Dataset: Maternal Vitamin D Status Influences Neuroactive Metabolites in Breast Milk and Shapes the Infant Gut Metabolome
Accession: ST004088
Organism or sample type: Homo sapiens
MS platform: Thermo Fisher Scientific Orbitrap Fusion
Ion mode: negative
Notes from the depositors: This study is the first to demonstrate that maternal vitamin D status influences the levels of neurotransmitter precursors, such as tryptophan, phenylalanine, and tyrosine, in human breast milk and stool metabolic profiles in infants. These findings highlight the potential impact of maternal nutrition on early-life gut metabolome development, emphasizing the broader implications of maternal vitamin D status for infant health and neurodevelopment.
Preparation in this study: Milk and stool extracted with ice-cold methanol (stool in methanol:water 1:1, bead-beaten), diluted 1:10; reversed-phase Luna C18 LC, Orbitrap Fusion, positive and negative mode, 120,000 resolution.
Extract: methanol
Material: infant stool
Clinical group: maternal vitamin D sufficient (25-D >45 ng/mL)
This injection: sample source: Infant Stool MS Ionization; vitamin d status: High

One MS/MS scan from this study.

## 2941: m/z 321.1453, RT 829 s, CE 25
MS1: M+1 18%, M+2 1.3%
124.077  8 = C7H10NO-, 134.061  5 = C8H8NO-, 136.077  100 = C8H10NO-, 137.061  11 = C8H9O2-,
137.080  14, 138.056  12 = C7H8NO2-, 138.092  6 = C8H12NO-, 184.061  5 = C8H10NO4-,
202.079  35, 202.101  4, 259.145  28 = C15H19N2O2-, 260.149  10

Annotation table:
2941 (321.1453): Level 4: C16H22N2O5 | [M-H]-.
